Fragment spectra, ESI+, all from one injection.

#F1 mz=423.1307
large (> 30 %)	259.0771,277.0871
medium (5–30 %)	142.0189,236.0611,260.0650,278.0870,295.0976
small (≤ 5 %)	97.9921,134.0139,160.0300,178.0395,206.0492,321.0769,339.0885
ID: No annotation. It comes off at 1.9 min.

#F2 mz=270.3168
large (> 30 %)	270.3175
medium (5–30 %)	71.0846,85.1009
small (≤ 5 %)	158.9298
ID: Ion formula C18H40N+; adduct and structure open. Likely class: Organonitrogen compounds. (p = 1.00). It comes off at 7.5 min.
Annotated peaks: 270.3175 C18H40N+ (precursor); 85.1009 C6H13+; 71.0846 C5H11+

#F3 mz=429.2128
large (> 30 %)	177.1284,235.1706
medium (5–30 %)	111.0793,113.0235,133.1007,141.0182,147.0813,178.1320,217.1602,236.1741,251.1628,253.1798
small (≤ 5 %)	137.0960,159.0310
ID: Ion C21H33O9+, likely [M+H]+ of C21H32O9; structure open. (p = 0.96). It comes off at 3.2 min.
Annotated peaks: 253.1798 C15H25O3+; 251.1628 C15H23O3+; 235.1706 C15H23O2+; 217.1602 C15H21O+; 177.1284 C12H17O+; 159.0310 C6H7O5+; 147.0813 C10H11O+; 141.0182 C6H5O4+; 137.0960 C9H13O+; 133.1007 C10H13+; 113.0235 C5H5O3+; 111.0793 C7H11O+

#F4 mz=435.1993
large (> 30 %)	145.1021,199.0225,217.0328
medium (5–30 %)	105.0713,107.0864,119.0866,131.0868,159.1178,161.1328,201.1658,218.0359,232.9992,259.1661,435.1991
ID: Ion C21H32NaO8+, likely [M+Na]+ of C21H32O8; structure open. (p = 0.95). It comes off at 3.9 min.
Annotated peaks: 435.1991 C21H32NaO8+ (precursor); 259.1661 C15H24NaO2+; 201.1658 C15H21+; 161.1328 C12H17+; 159.1178 C12H15+; 145.1021 C11H13+; 131.0868 C10H11+; 119.0866 C9H11+; 107.0864 C8H11+; 105.0713 C8H9+

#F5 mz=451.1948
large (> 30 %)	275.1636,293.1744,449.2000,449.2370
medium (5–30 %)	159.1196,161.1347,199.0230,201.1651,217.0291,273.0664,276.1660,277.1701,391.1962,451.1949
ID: Ion C21H32NaO9+, likely [M+Na]+ of C21H32O9; structure open. This ion alone may not settle the call. (p = 0.90). It comes off at 3.2 min.
Annotated peaks: 451.1949 C21H32NaO9+ (precursor); 275.1636 C15H24NaO3+; 201.1651 C15H21+; 161.1347 C12H17+

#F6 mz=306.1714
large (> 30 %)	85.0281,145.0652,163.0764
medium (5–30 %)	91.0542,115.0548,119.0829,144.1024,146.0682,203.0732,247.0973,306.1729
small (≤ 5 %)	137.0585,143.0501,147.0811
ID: Ion formula C17H24NO4+; adduct and structure open. (p = 1.00). It comes off at 3.8 min.
Annotated peaks: 306.1729 C17H24NO4+ (precursor); 247.0973 C14H15O4+ (loss of C3H9N); 163.0764 C10H11O2+; 145.0652 C10H9O+; 144.1024 C7H14NO2+; 115.0548 C9H7+; 91.0542 C7H7+; 85.0281 C4H5O2+

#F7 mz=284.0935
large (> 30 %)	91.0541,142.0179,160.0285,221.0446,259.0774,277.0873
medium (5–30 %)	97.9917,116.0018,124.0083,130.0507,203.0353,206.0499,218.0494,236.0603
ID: Unknown. It comes off at 1.8 min.

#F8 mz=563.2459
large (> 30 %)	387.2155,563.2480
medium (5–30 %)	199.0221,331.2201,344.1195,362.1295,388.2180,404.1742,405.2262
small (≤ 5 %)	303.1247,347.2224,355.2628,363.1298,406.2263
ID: Ion C27H40NaO11+, likely [M+Na]+ of C27H40O11; structure open. (p = 0.93). It comes off at 4.1 min.
Possible structures for C27H40O11 [M+Na]+ (probability): Tetrahydroaldosterone-3-glucuronide, CC12CCC(OC3OC(C(=O)O)C(O)C(O)C3O)CC1CCC1C2C2CC3(C(O)O2)C(C(=O)CO)CCC13 (0.16); CC12CCC(O)CC1CCC1C2C(=O)CC2(C)C1CCC2(O)C(=O)COC1OC(C(=O)O)C(O)C(O)C1O (0.12); none of these (0.72)
Annotated peaks: 563.2480 C27H40NaO11+ (precursor); 387.2155 C21H32NaO5+

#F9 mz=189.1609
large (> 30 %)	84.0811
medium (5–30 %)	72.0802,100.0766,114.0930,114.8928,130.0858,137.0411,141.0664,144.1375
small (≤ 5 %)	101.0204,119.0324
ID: Ion formula C9H21N2O2+; adduct and structure open. Likely class: Carboxylic acids and derivatives. (p = 1.00). It comes off at 0.2 min.
Annotated peaks: 144.1375 C8H18NO+ (loss of CH3NO); 130.0858 C6H12NO2+ (loss of C3H9N); 114.0930 C6H12NO+ (loss of C3H9NO); 100.0766 C5H10NO+ (loss of C4H11NO); 84.0811 C5H10N+; 72.0802 C4H10N+

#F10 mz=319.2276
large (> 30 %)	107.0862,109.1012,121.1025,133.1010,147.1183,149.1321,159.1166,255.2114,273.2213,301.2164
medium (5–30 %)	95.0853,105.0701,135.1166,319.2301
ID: Ion formula C20H31O3+; adduct and structure open. Likely class: Prenol lipids. (p = 1.00). It comes off at 5.0 min.
Annotated peaks: 319.2301 C20H31O3+ (precursor); 301.2164 C20H29O2+ (loss of H2O); 273.2213 C19H29O+ (loss of CH2O2); 255.2114 C19H27+ (loss of CH2O2 + H2O); 159.1166 C12H15+; 149.1321 C11H17+; 147.1183 C11H15+; 135.1166 C10H15+; 133.1010 C10H13+; 121.1025 C9H13+; 109.1012 C8H13+; 107.0862 C8H11+; 105.0701 C8H9+; 95.0853 C7H11+

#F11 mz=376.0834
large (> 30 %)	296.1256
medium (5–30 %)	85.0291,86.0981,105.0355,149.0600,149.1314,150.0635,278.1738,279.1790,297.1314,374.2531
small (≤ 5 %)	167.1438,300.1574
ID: Ion C16H19NNaO6S+, likely [M+Na]+ of C16H19NO6S; structure open. This ion alone may not settle the call. (p = 0.93). It comes off at 4.1 min.
Annotated peaks: 296.1256 C16H19NNaO3+ (loss of SO3); 149.0600 C9H9O2+; 86.0981 C5H12N+; 85.0291 C4H5O2+

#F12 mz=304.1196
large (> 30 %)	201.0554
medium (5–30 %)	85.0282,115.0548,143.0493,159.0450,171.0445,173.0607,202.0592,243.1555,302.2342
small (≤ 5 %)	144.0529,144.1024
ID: Ion formula C16H18NO5+; adduct and structure open. (p = 1.00). It comes off at 4.3 min.
Annotated peaks: 201.0554 C12H9O3+; 173.0607 C11H9O2+; 171.0445 C11H7O2+; 159.0450 C10H7O2+; 143.0493 C10H7O+; 115.0548 C9H7+; 85.0282 C4H5O2+

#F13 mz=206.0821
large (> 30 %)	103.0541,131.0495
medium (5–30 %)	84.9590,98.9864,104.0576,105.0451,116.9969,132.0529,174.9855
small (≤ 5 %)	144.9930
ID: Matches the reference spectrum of N-Cinnamoylglycine. Formula C11H11NO3, ion [M+H]+, structure O=C(O)CN=C(O)C=Cc1ccccc1. Belongs to Carboxylic acids and derivatives. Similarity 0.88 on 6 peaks. It comes off at 3.3 min.
Annotated peaks: 131.0495 C9H7O+ (loss of C2H5NO2); 103.0541 C8H7+

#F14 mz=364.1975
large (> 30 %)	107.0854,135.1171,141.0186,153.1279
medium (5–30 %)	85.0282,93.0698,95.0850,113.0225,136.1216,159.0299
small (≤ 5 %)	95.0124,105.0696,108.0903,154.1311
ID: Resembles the [M+NH4]+ spectrum of 2-(hydroxymethyl)-6-[4-(hydroxymethyl)-1-propan-2-ylcyclohex-3-en-1-yl]oxyoxane-3,4,5-triol (CC(C)C1(OC2OC(CO)C(O)C(O)C2O)CC=C(CO)CC1, m/z 350.2173); the precursor differs by +O -H2. Formula C16H26O8, [M+NH4]+. Suggests CH2 oxidized to a carbonyl. The formula is firmer than the structure. It comes off at 3.5 min.
Annotated peaks: 159.0299 C6H7O5+; 153.1279 C10H17O+; 141.0186 C6H5O4+; 135.1171 C10H15+; 107.0854 C8H11+; 105.0696 C8H9+; 95.0850 C7H11+; 95.0124 C5H3O2+; 93.0698 C7H9+; 85.0282 C4H5O2+

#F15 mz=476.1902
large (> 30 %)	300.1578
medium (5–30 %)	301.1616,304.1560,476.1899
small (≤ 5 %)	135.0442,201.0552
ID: Ion C22H31NNaO9+, likely [M+Na]+ of C22H31NO9; structure open. Likely class: Organooxygen compounds. This ion alone may not settle the call. (p = 0.92). It comes off at 3.8 min.
Annotated peaks: 476.1899 C22H31NNaO9+ (precursor); 300.1578 C16H23NNaO3+; 201.0552 C12H9O3+

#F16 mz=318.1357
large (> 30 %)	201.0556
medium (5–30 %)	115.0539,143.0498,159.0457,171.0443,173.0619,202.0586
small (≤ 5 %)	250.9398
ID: Ion formula C17H20NO5+; adduct and structure open. (p = 1.00). It comes off at 4.4 min.
Annotated peaks: 201.0556 C12H9O3+; 173.0619 C11H9O2+; 171.0443 C11H7O2+; 159.0457 C10H7O2+; 143.0498 C10H7O+; 115.0539 C9H7+

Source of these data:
Sample origin: Homo sapiens
Instrument: impact
Run details: method: C18 RP-UHPLC, positive mode, Bruker Maxis Impact; material: Urine; clinical group: type 1 diabetes
Data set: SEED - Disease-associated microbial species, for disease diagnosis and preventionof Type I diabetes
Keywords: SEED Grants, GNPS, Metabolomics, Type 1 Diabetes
